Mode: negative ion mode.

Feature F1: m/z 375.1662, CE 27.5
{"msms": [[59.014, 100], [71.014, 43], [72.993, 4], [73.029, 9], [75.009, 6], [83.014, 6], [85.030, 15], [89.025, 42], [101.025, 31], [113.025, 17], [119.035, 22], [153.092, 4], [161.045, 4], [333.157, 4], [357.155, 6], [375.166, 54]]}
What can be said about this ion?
Peaks explained: 101.025 C4H5O3-, 89.025 C3H5O3-, 71.014 C3H3O2-, 59.014 C2H3O2-. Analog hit: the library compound | CC1=C(COC2OC(CO)C(O)C(O)C2O)C(C(CO)C(=O)O)CC1 | [M-H]- | delta +14.0157 | +CH2. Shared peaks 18, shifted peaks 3. Ion C17H27O9-, neutral C17H28O9. Most simply one more CH2 (methylated form or homolog), position undetermined. Treat the relationship as a lead only.

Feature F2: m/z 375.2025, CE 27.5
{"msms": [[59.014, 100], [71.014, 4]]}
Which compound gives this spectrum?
Fragment formulas: 71.014 C3H3O2-, 59.014 C2H3O2-. Ion formula C18H31O8-; adduct and structure open.

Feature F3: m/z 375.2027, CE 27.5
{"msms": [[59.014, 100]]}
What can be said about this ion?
Ion formula C18H31O8-; adduct and structure open.

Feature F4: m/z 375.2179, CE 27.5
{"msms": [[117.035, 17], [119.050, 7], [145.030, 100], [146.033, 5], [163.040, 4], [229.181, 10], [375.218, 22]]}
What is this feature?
Main product ions: 229.181 C13H25O3-, 145.030 C9H5O2-, 117.035 C8H5O-. Likely formula C22H32O5 ([M-H]-, ion C22H31O5-). Likely class: Cinnamic acids and derivatives.

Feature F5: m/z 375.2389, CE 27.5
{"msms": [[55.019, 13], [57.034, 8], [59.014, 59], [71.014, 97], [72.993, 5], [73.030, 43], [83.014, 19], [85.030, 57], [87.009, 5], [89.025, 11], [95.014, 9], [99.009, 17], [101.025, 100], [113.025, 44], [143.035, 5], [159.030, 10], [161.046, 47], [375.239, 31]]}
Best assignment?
Likely formula C19H36O7 ([M-H]-, ion C19H35O7-).

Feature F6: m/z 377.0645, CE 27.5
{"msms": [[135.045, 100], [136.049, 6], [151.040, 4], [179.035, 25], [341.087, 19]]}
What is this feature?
Peaks explained: 179.035 C9H7O4-, 151.040 C8H7O3-, 135.045 C8H7O2-. Likely formula C15H18O9 ([M+Cl]-, ion C15H18ClO9-).

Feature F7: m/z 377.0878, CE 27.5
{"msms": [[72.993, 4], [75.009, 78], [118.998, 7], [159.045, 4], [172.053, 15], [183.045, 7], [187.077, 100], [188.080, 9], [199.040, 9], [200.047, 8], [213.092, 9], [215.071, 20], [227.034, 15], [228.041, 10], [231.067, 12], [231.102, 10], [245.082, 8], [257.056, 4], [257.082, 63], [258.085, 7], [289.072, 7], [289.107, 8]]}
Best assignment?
Likely formula C18H18O9 ([M-H]-, ion C18H17O9-).

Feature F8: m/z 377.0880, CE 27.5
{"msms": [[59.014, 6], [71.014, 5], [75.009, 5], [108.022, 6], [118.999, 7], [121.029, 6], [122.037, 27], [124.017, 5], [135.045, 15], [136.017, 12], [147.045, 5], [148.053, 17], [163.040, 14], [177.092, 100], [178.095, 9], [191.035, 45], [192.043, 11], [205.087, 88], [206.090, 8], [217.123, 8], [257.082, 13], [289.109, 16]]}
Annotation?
Fragments: 205.087 C12H13O3-, 177.092 C11H13O2-. Tentative composition C18H17O9-.

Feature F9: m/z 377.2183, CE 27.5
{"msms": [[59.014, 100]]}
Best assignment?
Ion formula C18H33O8-; adduct and structure open. Likely class: Fatty Acyls.

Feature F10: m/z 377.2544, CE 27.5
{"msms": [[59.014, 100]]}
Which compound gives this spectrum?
Ion formula C19H37O7-; adduct and structure open.

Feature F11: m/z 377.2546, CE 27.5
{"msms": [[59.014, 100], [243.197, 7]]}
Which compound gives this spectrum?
Main product ions: 243.197 C14H27O3-, 59.014 C2H3O2-. Ion formula C19H37O7-; adduct and structure open.

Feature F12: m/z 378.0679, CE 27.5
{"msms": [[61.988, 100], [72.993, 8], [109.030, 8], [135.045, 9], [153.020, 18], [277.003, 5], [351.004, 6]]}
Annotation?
Assigned ions: 153.020 C7H5O4-, 135.045 C8H7O2-, 109.030 C6H5O2-, 72.993 C2HO3-. Formula only (level 4): ion C13H16NO12-; adduct uncertain.

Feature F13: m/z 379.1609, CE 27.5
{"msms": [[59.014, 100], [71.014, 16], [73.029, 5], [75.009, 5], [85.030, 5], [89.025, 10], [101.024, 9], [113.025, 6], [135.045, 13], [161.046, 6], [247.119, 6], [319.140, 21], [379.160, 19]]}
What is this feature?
Main product ions: 135.045 C8H7O2-, 89.025 C3H5O3-, 71.014 C3H3O2-, 59.014 C2H3O2-. Ion formula C16H27O10-; adduct and structure open. Likely class: Fatty Acyls.

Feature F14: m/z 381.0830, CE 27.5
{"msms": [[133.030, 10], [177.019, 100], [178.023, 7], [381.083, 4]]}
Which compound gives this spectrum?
Fragment formulas: 177.019 C9H5O4-, 133.030 C8H5O2-. Likely formula C17H18O10 ([M-H]-, ion C17H17O10-).
Candidates for C17H18O10 [M-H]-, with the chance of each: CC(=O)OCC1OC(Oc2cc3oc(=O)ccc3cc2O)C(O)C(O)C1O (in silico) (0.09) | CC(=O)OCC1OC(Oc2c(O)ccc3ccc(=O)oc23)C(O)C(O)C1O (0.04) | something else (0.87)

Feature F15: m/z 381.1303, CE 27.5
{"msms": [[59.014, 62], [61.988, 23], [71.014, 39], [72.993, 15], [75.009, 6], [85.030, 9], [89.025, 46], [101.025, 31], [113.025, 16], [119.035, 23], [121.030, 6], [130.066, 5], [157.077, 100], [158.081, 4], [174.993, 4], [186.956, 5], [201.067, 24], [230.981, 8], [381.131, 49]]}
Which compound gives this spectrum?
Main product ions: 201.067 C11H9N2O2-, 157.077 C10H9N2-, 101.025 C4H5O3-, 89.025 C3H5O3-, 71.014 C3H3O2-, 59.014 C2H3O2-. Ion formula C17H21N2O8-; adduct and structure open.

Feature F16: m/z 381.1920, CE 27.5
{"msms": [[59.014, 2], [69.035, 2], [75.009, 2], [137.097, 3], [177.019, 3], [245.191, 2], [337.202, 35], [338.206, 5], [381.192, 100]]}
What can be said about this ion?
Fragment formulas: 337.202 C19H29O5-, 177.019 C9H5O4-, 137.097 C9H13O-. Likely formula C20H30O7 ([M-H]-, ion C20H29O7-).

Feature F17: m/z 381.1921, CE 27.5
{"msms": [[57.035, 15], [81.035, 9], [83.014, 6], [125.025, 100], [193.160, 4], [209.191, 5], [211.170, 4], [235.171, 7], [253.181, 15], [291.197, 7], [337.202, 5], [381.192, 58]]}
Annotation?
Fragments: 253.181 C15H25O3-, 125.025 C6H5O3-, 81.035 C5H5O-, 57.035 C3H5O-. Ion formula C20H29O7-; adduct and structure open.

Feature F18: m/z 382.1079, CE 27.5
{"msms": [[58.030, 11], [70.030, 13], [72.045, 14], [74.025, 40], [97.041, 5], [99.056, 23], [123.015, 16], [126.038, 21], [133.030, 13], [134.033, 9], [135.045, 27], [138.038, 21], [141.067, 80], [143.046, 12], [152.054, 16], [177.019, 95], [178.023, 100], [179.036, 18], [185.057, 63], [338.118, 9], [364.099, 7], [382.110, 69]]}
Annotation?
Peaks explained: 177.019 C9H5O4-, 141.067 C6H9N2O2-. Likely formula C16H21N3O6S ([M-H]-, ion C16H20N3O6S-).

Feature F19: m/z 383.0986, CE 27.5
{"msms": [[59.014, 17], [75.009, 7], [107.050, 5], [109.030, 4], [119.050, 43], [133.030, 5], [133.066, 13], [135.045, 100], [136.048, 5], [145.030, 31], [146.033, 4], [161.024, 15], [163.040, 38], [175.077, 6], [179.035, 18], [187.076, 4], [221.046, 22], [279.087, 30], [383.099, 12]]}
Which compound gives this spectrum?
Fragments: 135.045 C8H7O2-, 119.050 C8H7O-. Likely formula C17H20O10 ([M-H]-, ion C17H19O10-).

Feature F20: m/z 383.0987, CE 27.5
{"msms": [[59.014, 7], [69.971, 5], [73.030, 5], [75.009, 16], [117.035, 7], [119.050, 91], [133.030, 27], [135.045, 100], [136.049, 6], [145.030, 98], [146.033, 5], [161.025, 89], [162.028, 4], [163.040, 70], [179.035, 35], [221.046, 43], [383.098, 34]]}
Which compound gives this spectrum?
Fragment formulas: 145.030 C9H5O2-, 135.045 C8H7O2-. Likely formula C17H20O10 ([M-H]-, ion C17H19O10-).

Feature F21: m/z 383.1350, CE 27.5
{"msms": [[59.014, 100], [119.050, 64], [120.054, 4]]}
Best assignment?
Likely formula C18H24O9 ([M-H]-, ion C18H23O9-).

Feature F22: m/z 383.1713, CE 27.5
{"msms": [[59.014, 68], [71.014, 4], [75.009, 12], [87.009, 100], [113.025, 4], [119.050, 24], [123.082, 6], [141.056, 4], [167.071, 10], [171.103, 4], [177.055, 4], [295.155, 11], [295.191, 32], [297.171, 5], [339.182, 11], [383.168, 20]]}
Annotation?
Main product ions: 339.182 C18H27O6-, 167.071 C9H11O3-, 119.050 C8H7O-, 87.009 C3H3O3-, 75.009 C2H3O3-, 59.014 C2H3O2-. Likely formula C19H28O8 ([M-H]-, ion C19H27O8-).

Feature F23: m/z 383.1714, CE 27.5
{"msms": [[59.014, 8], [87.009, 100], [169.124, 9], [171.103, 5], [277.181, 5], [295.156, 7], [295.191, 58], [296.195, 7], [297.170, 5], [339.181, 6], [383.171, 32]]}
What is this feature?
Assigned ions: 169.124 C10H17O2-, 87.009 C3H3O3-, 59.014 C2H3O2-. Likely formula C19H28O8 ([M-H]-, ion C19H27O8-).

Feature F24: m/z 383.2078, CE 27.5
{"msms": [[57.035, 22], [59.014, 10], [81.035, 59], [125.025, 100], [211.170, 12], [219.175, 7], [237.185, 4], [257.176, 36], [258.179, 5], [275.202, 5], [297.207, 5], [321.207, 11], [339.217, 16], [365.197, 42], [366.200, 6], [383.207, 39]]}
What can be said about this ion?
Assigned ions: 125.025 C6H5O3-, 81.035 C5H5O-. Ion formula C20H31O7-; adduct and structure open.

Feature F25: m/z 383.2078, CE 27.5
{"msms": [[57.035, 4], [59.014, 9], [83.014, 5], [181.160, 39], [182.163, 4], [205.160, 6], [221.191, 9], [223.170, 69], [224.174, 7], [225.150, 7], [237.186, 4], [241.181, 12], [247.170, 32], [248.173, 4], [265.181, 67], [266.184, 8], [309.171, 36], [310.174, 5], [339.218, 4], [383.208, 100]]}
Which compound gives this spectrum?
Peaks explained: 265.181 C16H25O3-, 223.170 C14H23O2-, 181.160 C12H21O-. Tentative composition C20H31O7-.

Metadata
Organism listed for the study: Nephrolepis auriculata
Acquired on: Q Exactive
Project: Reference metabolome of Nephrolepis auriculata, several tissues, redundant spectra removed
